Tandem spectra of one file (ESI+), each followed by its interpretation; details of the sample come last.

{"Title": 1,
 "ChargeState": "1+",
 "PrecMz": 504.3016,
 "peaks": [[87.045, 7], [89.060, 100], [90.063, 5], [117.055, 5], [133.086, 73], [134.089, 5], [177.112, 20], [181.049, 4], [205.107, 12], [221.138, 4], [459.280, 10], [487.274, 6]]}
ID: Likely formula C21H42O12 ([M+NH4]+, ion C21H46NO12+). Class: Carboxylic acids and derivatives. Confidence 0.98. tR 2.6 min.
Structure candidates for C21H42O12 [M+NH4]+, most likely first: O=C(O)CCOCCOCCOCCOCCOCCOCCOCCOCCOCCO (15%); COC(=O)COCCOCCOCCOCCOCCOCCOCCOCCOCCO (7%); not listed (78%)
Annotated peaks: 87.045 C4H7O2+; 89.060 C4H9O2+; 117.055 C5H9O3+; 133.086 C6H13O3+; 177.112 C8H17O4+; 181.049 C9H9O4+; 205.107 C9H17O5+; 221.138 C10H21O5+; 459.280 C20H43O11+ loss of CH3NO; 487.274 C21H43O12+ loss of NH3

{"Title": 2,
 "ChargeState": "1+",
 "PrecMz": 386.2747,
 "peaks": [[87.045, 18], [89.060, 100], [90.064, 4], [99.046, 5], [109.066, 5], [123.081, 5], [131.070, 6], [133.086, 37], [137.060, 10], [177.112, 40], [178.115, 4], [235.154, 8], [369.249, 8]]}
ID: Likely formula C17H36O8 ([M+NH4]+, ion C17H40NO8+). Class: Organooxygen compounds. Confidence 0.95. tR 2.6 min.
Structure candidates for C17H36O8 [M+NH4]+, most likely first: CC(O)COC(C)COC(C)COCCOCCOCCOCCO (in silico) (7%); CC(CO)OCC(C)OCC(C)OCCOCCOCCOCCO (in silico) (6%); not listed (87%)
Annotated peaks: 87.045 C4H7O2+; 89.060 C4H9O2+; 123.081 C8H11O+; 131.070 C6H11O3+; 133.086 C6H13O3+; 137.060 C8H9O2+; 177.112 C8H17O4+; 369.249 C17H37O8+ loss of NH3

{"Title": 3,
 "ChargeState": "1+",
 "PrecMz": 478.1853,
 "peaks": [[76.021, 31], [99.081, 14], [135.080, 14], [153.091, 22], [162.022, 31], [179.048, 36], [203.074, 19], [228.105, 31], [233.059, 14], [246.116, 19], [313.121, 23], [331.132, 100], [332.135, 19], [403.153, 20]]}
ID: Likely formula C19H31N3O9S ([M+H]+, ion C19H32N3O9S+). Class: Carboxylic acids and derivatives. Confidence 0.98. tR 2.8 min.
Structure candidates for C19H31N3O9S [M+H]+, most likely first: CCCCCC(=O)C(CC(=O)O)SCC(NC(=O)CCC(N)C(=O)O)C(=O)NCC(=O)O (in silico) (5%); NC(CCC(=O)NC(CSC1CC(=O)OC1CCCCCO)C(=O)NCC(=O)O)C(=O)O (in silico) (4%); CCCCCC(=O)CC(SCC(NC(=O)CCC(N)C(=O)O)C(=O)NCC(=O)O)C(=O)O (in silico) (3%); not listed (88%)
Annotated peaks: 76.021 C2H6NS+; 99.081 C6H11O+; 135.080 C9H11O+; 153.091 C9H13O2+; 162.022 C5H8NO3S+; 179.048 C5H11N2O3S+; 203.074 C9H15O3S+; 228.105 C11H18NO2S+; 313.121 C14H21N2O4S+; 331.132 C14H23N2O5S+; 403.153 C17H27N2O7S+ loss of C2H5NO2

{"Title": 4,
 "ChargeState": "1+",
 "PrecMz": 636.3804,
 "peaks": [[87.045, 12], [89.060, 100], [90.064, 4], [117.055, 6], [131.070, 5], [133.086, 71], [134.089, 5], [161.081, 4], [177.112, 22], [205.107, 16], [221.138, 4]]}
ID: Level 3: related to the [M+NH4]+ ion of HO-PEG13-OH, OCCOCCOCCOCCOCCOCCOCCOCCOCCOCCOCCOCCOCCO, with +CO (+27.9949 Da). Likely C27H54O15, observed as [M+NH4]+. The link is tentative. tR 2.8 min.
Annotated peaks: 87.045 C4H7O2+; 89.060 C4H9O2+; 117.055 C5H9O3+; 133.086 C6H13O3+; 161.081 C7H13O4+; 177.112 C8H17O4+; 205.107 C9H17O5+; 221.138 C10H21O5+

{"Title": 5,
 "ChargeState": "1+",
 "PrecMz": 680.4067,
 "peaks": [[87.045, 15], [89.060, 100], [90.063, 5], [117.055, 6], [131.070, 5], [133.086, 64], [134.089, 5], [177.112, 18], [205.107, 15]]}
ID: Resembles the [M+NH4]+ spectrum of HO-PEG14-OH (OCCOCCOCCOCCOCCOCCOCCOCCOCCOCCOCCOCCOCCOCCO, m/z 652.4114); the precursor differs by +CO. So [M+NH4]+ of C29H58O16. Treat the relationship as a lead only. tR 2.8 min.
Annotated peaks: 87.045 C4H7O2+; 89.060 C4H9O2+; 117.055 C5H9O3+; 131.070 C6H11O3+; 133.086 C6H13O3+; 177.112 C8H17O4+; 205.107 C9H17O5+

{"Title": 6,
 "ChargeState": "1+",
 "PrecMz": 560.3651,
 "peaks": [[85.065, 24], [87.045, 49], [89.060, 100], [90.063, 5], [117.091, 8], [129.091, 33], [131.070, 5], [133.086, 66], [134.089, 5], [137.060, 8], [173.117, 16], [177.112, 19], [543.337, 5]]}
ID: Likely formula C25H50O12 ([M+NH4]+, ion C25H54NO12+). Class: Organooxygen compounds. Confidence 0.95. tR 3.0 min.
Structure candidates for C25H50O12 [M+NH4]+, most likely first: C=CCOCCOCCOCCOCCOCCOCCOCCOCCOCCOCCOCCO (44%); CC(C)(C)OC(=O)CCOCCOCCOCCOCCOCCOCCOCCOCCOCCO (5%); C=C(C)OCCOCCOCCOCCOCCOCCOCCOCCOCCOCCOCCO (in silico) (3%); not listed (48%)
Annotated peaks: 85.065 C5H9O+; 87.045 C4H7O2+; 89.060 C4H9O2+; 117.091 C6H13O2+; 129.091 C7H13O2+; 131.070 C6H11O3+; 133.086 C6H13O3+; 137.060 C8H9O2+; 173.117 C9H17O3+; 177.112 C8H17O4+; 543.337 C25H51O12+ loss of NH3

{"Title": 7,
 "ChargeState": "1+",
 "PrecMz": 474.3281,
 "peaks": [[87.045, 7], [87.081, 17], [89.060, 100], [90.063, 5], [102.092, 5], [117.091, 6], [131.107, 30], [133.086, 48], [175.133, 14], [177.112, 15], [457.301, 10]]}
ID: Composition C21H48NO10+; not identified further. Class: Organooxygen compounds. Confidence 1.00. tR 3.0 min.
Annotated peaks: 87.045 C4H7O2+; 87.081 C5H11O+; 89.060 C4H9O2+; 117.091 C6H13O2+; 131.107 C7H15O2+; 133.086 C6H13O3+; 175.133 C9H19O3+; 177.112 C8H17O4+; 457.301 C21H45O10+ loss of NH3

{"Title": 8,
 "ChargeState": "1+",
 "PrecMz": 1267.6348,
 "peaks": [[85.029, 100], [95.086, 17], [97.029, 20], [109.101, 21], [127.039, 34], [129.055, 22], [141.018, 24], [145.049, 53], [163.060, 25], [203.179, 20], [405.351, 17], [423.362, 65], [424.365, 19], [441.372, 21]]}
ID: Composition C60H99O28+; not identified further. Class: Prenol lipids. Confidence 0.93. tR 3.0 min.
Annotated peaks: 85.029 C4H5O2+; 95.086 C7H11+; 97.029 C5H5O2+; 109.101 C8H13+; 127.039 C6H7O3+; 129.055 C6H9O3+; 141.018 C6H5O4+; 145.049 C6H9O4+; 163.060 C6H11O5+; 203.179 C15H23+; 405.351 C30H45+; 423.362 C30H47O+; 441.372 C30H49O2+

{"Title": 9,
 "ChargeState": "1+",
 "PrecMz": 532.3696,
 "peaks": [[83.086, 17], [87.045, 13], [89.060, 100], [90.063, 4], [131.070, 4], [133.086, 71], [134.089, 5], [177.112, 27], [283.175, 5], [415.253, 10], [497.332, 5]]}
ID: Level 3: related to the [M+NH4]+ ion of dodecaethylene glycol, OCCOCCOCCOCCOCCOCCOCCOCCOCCOCCOCCOCCO, with -O2 (-31.9898 Da). So [M+NH4]+ of C24H50O11. The formula is firmer than the structure. tR 3.1 min.
Annotated peaks: 87.045 C4H7O2+; 89.060 C4H9O2+; 131.070 C6H11O3+; 133.086 C6H13O3+; 177.112 C8H17O4+

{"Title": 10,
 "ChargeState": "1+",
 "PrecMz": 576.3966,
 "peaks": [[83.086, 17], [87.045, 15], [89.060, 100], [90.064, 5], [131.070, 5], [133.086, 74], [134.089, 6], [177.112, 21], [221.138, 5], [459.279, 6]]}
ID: Level 3: related to the [M+NH4]+ ion of undecaethylene glycol, OCCOCCOCCOCCOCCOCCOCCOCCOCCOCCOCCO, with +C4H8 (+56.0626 Da). Ion C26H58NO12+, neutral C26H54O12. Treat the relationship as a lead only. tR 3.1 min.
Annotated peaks: 87.045 C4H7O2+; 89.060 C4H9O2+; 131.070 C6H11O3+; 133.086 C6H13O3+; 177.112 C8H17O4+

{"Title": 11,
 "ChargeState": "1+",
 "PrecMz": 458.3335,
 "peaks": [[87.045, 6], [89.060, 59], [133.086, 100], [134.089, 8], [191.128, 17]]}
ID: Likely formula C21H44O9 ([M+NH4]+, ion C21H48NO9+). Class: Organooxygen compounds. Confidence 0.93. tR 3.2 min.
Structure candidates for C21H44O9 [M+NH4]+, most likely first: CC(CO)OCC(C)OCC(C)OCC(C)OCC(C)OCCOCCOCCO (in silico) (9%); CC(O)COC(C)COC(C)COC(C)COC(C)COCCOCCOCCO (in silico) (4%); not listed (87%)
Annotated peaks: 87.045 C4H7O2+; 89.060 C4H9O2+; 133.086 C6H13O3+; 191.128 C9H19O4+

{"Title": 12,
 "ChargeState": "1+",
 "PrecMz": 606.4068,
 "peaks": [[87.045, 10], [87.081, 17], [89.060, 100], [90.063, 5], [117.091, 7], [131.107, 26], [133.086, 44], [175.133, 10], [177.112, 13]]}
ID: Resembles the [M+NH4]+ spectrum of dodecaethylene glycol (OCCOCCOCCOCCOCCOCCOCCOCCOCCOCCOCCOCCO, m/z 564.3590); the precursor differs by +C3H6. So [M+NH4]+ of C27H56O13. The scaffold is a hypothesis. tR 3.2 min.
Annotated peaks: 87.045 C4H7O2+; 89.060 C4H9O2+; 117.091 C6H13O2+; 131.107 C7H15O2+; 133.086 C6H13O3+; 175.133 C9H19O3+; 177.112 C8H17O4+

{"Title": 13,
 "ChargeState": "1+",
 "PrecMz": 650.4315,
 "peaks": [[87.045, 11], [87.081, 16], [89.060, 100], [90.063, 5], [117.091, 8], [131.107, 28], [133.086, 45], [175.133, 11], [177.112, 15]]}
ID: Likely formula C29H60O14 ([M+NH4]+, ion C29H64NO14+). Confidence 0.73. tR 3.2 min.
Structure candidates for C29H60O14 [M+NH4]+, most likely first: CCCOCCOCCOCCOCCOCCOCCOCCOCCOCCOCCOCCOCCOCCO (in silico) (9%); CC(C)OCCOCCOCCOCCOCCOCCOCCOCCOCCOCCOCCOCCOCCO (in silico) (6%); not listed (85%)
Annotated peaks: 87.045 C4H7O2+; 87.081 C5H11O+; 89.060 C4H9O2+; 117.091 C6H13O2+; 131.107 C7H15O2+; 133.086 C6H13O3+; 175.133 C9H19O3+; 177.112 C8H17O4+

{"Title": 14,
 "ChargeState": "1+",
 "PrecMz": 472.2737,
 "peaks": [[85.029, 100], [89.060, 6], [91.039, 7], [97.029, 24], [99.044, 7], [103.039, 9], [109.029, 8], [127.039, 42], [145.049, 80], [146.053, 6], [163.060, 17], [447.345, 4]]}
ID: Likely formula C20H38O11 ([M+NH4]+, ion C20H42NO11+). Confidence 0.98. tR 3.3 min.
Structure candidates for C20H38O11 [M+NH4]+, most likely first: CCCCCCCCOC1OC(CO)C(OC2OC(CO)C(O)C(O)C2O)C(O)C1O (18%); not listed (82%)
Annotated peaks: 85.029 C4H5O2+; 89.060 C4H9O2+; 91.039 C3H7O3+; 97.029 C5H5O2+; 99.044 C5H7O2+; 103.039 C4H7O3+; 109.029 C6H5O2+; 127.039 C6H7O3+; 145.049 C6H9O4+; 163.060 C6H11O5+

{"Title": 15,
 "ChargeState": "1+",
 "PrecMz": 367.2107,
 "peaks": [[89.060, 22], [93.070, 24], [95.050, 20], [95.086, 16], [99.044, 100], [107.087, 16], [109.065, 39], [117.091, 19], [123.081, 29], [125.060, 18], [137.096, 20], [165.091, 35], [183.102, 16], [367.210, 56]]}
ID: Not annotated. tR 3.3 min.

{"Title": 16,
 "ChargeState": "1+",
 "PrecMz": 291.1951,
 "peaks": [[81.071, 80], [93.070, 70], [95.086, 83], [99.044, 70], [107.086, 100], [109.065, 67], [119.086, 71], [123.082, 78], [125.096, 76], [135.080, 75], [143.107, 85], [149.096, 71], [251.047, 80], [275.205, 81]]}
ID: Not annotated. tR 3.7 min.

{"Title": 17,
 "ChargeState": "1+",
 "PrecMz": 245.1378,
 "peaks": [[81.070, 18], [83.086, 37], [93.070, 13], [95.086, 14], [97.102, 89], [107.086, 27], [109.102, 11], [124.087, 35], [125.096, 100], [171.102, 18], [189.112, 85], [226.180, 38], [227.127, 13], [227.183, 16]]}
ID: No confident match or formula. tR 3.8 min.

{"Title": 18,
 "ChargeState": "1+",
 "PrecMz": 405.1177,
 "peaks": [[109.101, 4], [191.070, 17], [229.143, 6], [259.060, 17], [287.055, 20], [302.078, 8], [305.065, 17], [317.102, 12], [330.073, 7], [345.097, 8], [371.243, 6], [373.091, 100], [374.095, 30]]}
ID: Likely formula C20H20O9 ([M+H]+, ion C20H21O9+). Confidence 0.92. tR 4.1 min.
Annotated peaks: 109.101 C8H13+; 191.070 C11H11O3+; 259.060 C14H11O5+; 287.055 C15H11O6+; 305.065 C15H13O7+; 317.102 C17H17O6+ loss of C3H4O3; 345.097 C18H17O7+ loss of C2H4O2; 373.091 C19H17O8+ loss of CH4O

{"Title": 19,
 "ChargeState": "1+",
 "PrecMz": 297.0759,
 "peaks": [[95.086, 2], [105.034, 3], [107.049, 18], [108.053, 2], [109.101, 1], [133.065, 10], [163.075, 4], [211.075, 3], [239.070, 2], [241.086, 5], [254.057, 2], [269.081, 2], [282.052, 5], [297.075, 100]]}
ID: Ion formula probably C17H13O5+. Confidence 0.84. tR 4.2 min.
Annotated peaks: 105.034 C7H5O+; 107.049 C7H7O+; 133.065 C9H9O+; 211.075 C14H11O2+ loss of C3H2O3; 239.070 C15H11O3+ loss of C2H2O2; 241.086 C15H13O3+ loss of C2O2; 269.081 C16H13O4+ loss of CO; 282.052 C16H10O5+•; 297.075 C17H13O5+ precursor

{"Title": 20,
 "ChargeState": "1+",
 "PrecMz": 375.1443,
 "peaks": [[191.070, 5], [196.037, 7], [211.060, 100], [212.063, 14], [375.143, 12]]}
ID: Likely formula C20H22O7 ([M+H]+, ion C20H23O7+). Confidence 0.97. tR 4.2 min.
Annotated peaks: 191.070 C11H11O3+; 211.060 C10H11O5+; 375.143 C20H23O7+ precursor

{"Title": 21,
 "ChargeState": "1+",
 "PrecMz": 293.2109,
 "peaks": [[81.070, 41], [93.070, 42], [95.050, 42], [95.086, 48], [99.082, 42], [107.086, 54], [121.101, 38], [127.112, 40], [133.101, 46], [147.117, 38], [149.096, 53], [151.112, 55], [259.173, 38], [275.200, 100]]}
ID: No annotation. tR 4.2 min.

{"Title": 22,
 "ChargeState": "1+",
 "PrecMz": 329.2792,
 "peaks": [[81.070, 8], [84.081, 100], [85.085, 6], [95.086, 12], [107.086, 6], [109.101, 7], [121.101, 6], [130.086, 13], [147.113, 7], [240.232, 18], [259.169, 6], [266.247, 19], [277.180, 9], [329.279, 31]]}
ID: Likely formula C18H36N2O3 ([M+H]+, ion C18H37N2O3+). Class: Carboxylic acids and derivatives. Confidence 0.89. tR 4.3 min.
Structure candidates for C18H36N2O3 [M+H]+, most likely first: Lauroyl Lysine, CCCCCCCCCCCC(=O)NCCCCC(N)C(=O)O (26%); Lys-C12:0, CCCCCCCCCCCC(=O)NC(CCCCN)C(=O)O (8%); not listed (66%)
Annotated peaks: 81.070 C6H9+; 84.081 C5H10N+; 95.086 C7H11+; 107.086 C8H11+; 109.101 C8H13+; 121.101 C9H13+; 130.086 C6H12NO2+; 147.113 C6H15N2O2+; 240.232 C15H30NO+ loss of C3H7NO2; 266.247 C17H32NO+ loss of CH5NO2; 329.279 C18H37N2O3+ precursor

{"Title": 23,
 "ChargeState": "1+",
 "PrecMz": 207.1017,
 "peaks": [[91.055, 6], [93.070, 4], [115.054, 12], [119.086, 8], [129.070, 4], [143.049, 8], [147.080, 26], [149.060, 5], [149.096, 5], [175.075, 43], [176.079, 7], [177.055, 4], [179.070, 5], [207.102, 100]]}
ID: Composition C12H15O3+; not identified further. Confidence 0.99. tR 4.3 min.
Annotated peaks: 91.055 C7H7+; 93.070 C7H9+; 115.054 C9H7+ loss of C3H8O3; 119.086 C9H11+ loss of C3H4O3; 129.070 C10H9+ loss of C2H6O3; 143.049 C10H7O+ loss of C2H8O2; 147.080 C10H11O+ loss of C2H4O2; 149.060 C9H9O2+ loss of C3H6O; 149.096 C10H13O+ loss of C2H2O2; 175.075 C11H11O2+ loss of CH4O; 177.055 C10H9O3+ loss of C2H6; 179.070 C10H11O3+ loss of C2H4; 207.102 C12H15O3+ precursor

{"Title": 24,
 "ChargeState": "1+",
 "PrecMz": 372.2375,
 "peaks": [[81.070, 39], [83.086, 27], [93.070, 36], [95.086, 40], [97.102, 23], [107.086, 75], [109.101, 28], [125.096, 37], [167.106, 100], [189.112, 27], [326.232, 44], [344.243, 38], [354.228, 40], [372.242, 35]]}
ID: Composition C19H34NO6+; not identified further. Confidence 0.99. tR 4.4 min.
Annotated peaks: 81.070 C6H9+; 83.086 C6H11+; 93.070 C7H9+; 95.086 C7H11+; 97.102 C7H13+; 107.086 C8H11+; 109.101 C8H13+; 125.096 C8H13O+; 167.106 C10H15O2+; 189.112 C9H17O4+; 326.232 C18H32NO4+ loss of CH2O2; 344.243 C18H34NO5+ loss of CO; 354.228 C19H32NO5+ loss of H2O; 372.242 C19H34NO6+ precursor

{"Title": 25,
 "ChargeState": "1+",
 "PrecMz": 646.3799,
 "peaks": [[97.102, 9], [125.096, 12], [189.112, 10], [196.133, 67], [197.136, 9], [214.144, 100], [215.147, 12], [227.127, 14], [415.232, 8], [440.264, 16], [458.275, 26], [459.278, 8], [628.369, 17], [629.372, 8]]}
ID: Likely formula C32H55NO12 ([M+H]+, ion C32H56NO12+). Class: Glycerolipids. Confidence 0.98. tR 4.5 min.
Annotated peaks: 97.102 C7H13+; 125.096 C8H13O+; 189.112 C9H17O4+; 196.133 C11H18NO2+; 214.144 C11H20NO3+; 227.127 C12H19O4+; 415.232 C21H35O8+; 440.264 C23H38NO7+; 458.275 C23H40NO8+; 628.369 C32H54NO11+ loss of H2O

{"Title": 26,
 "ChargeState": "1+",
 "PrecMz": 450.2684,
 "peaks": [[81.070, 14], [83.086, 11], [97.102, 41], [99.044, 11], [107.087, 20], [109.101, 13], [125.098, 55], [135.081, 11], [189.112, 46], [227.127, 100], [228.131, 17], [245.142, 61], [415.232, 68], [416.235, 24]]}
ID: Composition C21H40NO9+; not identified further. Class: Glycerolipids. Confidence 1.00. tR 4.5 min.
Annotated peaks: 81.070 C6H9+; 83.086 C6H11+; 97.102 C7H13+; 99.044 C5H7O2+; 109.101 C8H13+; 135.081 C9H11O+; 189.112 C9H17O4+; 227.127 C12H19O4+; 245.142 C15H19NO2+•

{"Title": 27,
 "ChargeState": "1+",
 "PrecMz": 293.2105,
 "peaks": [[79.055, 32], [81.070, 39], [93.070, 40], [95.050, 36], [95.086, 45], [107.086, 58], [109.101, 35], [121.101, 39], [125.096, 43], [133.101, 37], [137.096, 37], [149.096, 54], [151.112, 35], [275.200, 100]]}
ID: Not annotated. tR 4.6 min.

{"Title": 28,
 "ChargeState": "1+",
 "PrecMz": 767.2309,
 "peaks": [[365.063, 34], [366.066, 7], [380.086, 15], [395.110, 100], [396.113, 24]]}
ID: Composition C40H40NaO14+; not identified further. Confidence 1.00. tR 4.7 min.
Annotated peaks: 365.063 C18H14NaO7+; 380.086 C19H17NaO7+•; 395.110 C20H20NaO7+

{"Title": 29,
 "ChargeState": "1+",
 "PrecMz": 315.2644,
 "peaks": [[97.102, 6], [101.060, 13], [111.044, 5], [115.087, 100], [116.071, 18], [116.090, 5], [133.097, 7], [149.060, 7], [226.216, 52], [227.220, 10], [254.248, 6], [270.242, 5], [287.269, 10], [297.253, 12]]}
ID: Likely formula C17H34N2O3 ([M+H]+, ion C17H35N2O3+). Confidence 0.88. tR 4.7 min.
Annotated peaks: 97.102 C7H13+; 101.060 C5H9O2+; 111.044 C6H7O2+; 115.087 C5H11N2O+; 116.071 C5H10NO2+; 133.097 C5H13N2O2+; 149.060 C9H9O2+; 226.216 C14H28NO+ loss of C3H7NO2; 254.248 C16H32NO+ loss of CH3NO2; 270.242 C16H32NO2+ loss of CH3NO; 287.269 C16H35N2O2+ loss of CO; 297.253 C17H33N2O2+ loss of H2O

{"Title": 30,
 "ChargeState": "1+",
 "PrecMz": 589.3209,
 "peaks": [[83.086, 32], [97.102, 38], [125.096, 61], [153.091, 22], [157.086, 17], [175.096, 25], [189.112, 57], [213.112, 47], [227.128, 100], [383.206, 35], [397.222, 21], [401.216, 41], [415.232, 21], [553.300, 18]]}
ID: Composition C29H49O12+; not identified further. Confidence 1.00. tR 4.8 min.
Annotated peaks: 83.086 C6H11+; 97.102 C7H13+; 125.096 C8H13O+; 153.091 C9H13O2+; 157.086 C8H13O3+; 175.096 C8H15O4+; 189.112 C9H17O4+; 213.112 C11H17O4+; 227.128 C12H19O4+; 383.206 C20H31O7+; 397.222 C21H33O7+; 401.216 C20H33O8+; 415.232 C21H35O8+; 553.300 C29H45O10+ loss of 2 H2O

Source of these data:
Listed for the study as a whole: Homo sapiens, environmental samples
Instrument: Orbitrap (Q-Exactive)
Preparation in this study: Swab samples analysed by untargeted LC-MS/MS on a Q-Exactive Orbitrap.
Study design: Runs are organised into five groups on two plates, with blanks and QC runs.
Material: swab
